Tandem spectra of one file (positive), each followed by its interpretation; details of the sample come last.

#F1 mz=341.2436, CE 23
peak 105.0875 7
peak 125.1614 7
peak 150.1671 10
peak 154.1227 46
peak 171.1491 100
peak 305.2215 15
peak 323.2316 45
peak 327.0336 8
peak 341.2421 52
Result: C18H33N2O4+; most likely C18H32N2O4 as [M+H]+. No structure assigned. Retention 1.7 min.
Fragment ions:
  341.2421 = precursor
  305.2215 = C18H29N2O2+
  171.1491 = C9H19N2O+
  154.1227 = C9H16NO+

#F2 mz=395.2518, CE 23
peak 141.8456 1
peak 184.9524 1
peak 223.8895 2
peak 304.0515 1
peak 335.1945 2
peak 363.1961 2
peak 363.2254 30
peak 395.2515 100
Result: The ion is C19H36N2NaO5+. Likely class: Carboxylic acids and derivatives. Retention 1.8 min.
Fragment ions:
  395.2515 = precursor
  363.2254 = C18H32N2NaO4+
  335.1945 = C16H28N2NaO4+

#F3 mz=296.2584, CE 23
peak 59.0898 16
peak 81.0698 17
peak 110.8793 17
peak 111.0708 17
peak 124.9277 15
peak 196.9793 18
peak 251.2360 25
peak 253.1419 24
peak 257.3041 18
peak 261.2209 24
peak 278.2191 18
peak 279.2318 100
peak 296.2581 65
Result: The ion is C18H34NO2+. Retention 2.0 min.
Fragment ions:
  296.2581 = precursor
  279.2318 = C18H31O2+
  261.2209 = C18H29O+
  251.2360 = C17H31O+
  81.0698 = C6H9+

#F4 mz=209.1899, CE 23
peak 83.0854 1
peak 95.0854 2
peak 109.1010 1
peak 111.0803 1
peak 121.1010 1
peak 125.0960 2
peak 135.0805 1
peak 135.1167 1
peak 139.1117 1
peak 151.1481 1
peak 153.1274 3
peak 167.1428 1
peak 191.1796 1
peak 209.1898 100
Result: The ion is C14H25O+. Retention 2.1 min.
Structure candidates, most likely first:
  2,4,7,9-Tetramethyl-5-decyne-4,7-diol, CC(C)CC(C)(O)C#CC(C)(O)CC(C)C as [M+H-H2O]+ 0.30
  1,3a,7,7,7a-pentamethyl-3,4,5,6-tetrahydro-1H-inden-2-one, CC1C(=O)CC2(C)CCCC(C)(C)C12C as [M+H]+ 0.06
  2-hexyl-4,4-dimethylcyclohex-2-en-1-one, CCCCCCC1=CC(C)(C)CCC1=O as [M+H]+ 0.03
  3-hexyl-5,5-dimethylcyclohex-2-en-1-one, CCCCCCC1=CC(=O)CC(C)(C)C1 as [M+H]+ 0.03
  something else 0.58
Fragment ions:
  209.1898 = precursor
  191.1796 = C14H23+
  167.1428 = C11H19O+
  153.1274 = C10H17O+
  151.1481 = C11H19+
  139.1117 = C9H15O+
  135.1167 = C10H15+
  125.0960 = C8H13O+
  121.1010 = C9H13+
  111.0803 = C7H11O+
  109.1010 = C8H13+
  95.0854 = C7H11+
  83.0854 = C6H11+

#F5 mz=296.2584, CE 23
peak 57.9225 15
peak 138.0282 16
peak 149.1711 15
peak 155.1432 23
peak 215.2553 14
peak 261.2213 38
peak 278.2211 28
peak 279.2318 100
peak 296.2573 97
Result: The ion is C18H34NO2+. Retention 2.4 min.
Fragment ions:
  296.2573 = precursor
  279.2318 = C18H31O2+
  261.2213 = C18H29O+
  155.1432 = C10H19O+

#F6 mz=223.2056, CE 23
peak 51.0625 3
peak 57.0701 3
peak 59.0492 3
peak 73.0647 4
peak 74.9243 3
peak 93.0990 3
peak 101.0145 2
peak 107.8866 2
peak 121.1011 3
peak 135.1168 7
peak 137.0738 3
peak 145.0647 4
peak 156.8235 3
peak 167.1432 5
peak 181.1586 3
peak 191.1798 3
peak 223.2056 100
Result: The ion is C15H27O+. Retention 2.4 min.
Fragment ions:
  223.2056 = precursor
  191.1798 = C14H23+
  181.1586 = C12H21O+
  167.1432 = C11H19O+
  135.1168 = C10H15+
  121.1011 = C9H13+
  73.0647 = C4H9O+
  59.0492 = C3H7O+
  57.0701 = C4H9+

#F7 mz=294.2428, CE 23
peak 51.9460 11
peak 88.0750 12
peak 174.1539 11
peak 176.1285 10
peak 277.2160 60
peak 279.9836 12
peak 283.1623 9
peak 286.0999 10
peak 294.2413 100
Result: The ion is C18H32NO2+. Retention 2.4 min.
Fragment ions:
  294.2413 = precursor
  277.2160 = C18H29O2+
  88.0750 = C4H10NO+

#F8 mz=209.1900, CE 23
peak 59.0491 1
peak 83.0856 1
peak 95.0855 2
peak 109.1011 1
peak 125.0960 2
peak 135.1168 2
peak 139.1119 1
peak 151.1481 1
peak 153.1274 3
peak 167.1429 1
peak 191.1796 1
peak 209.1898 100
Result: The ion is C14H25O+. Retention 2.6 min.
Structure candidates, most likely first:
  2,4,7,9-Tetramethyl-5-decyne-4,7-diol, CC(C)CC(C)(O)C#CC(C)(O)CC(C)C as [M+H-H2O]+ 0.30
  1,3a,7,7,7a-pentamethyl-3,4,5,6-tetrahydro-1H-inden-2-one, CC1C(=O)CC2(C)CCCC(C)(C)C12C as [M+H]+ 0.06
  2-hexyl-4,4-dimethylcyclohex-2-en-1-one, CCCCCCC1=CC(C)(C)CCC1=O as [M+H]+ 0.03
  3-hexyl-5,5-dimethylcyclohex-2-en-1-one, CCCCCCC1=CC(=O)CC(C)(C)C1 as [M+H]+ 0.03
  something else 0.58
Fragment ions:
  209.1898 = precursor
  191.1796 = C14H23+
  167.1429 = C11H19O+
  153.1274 = C10H17O+
  151.1481 = C11H19+
  139.1119 = C9H15O+
  135.1168 = C10H15+
  125.0960 = C8H13O+
  109.1011 = C8H13+
  95.0855 = C7H11+
  83.0856 = C6H11+
  59.0491 = C3H7O+

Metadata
Source: Homo sapiens
MS platform: Thermo Orbitrap Exploris 240
Material: cultured fibroblast cells
Time: 72 hours post infection
Treatment: HCMV infection (TB40/E-GFP)
Strain: HFF-hTERT fibroblasts
Sample: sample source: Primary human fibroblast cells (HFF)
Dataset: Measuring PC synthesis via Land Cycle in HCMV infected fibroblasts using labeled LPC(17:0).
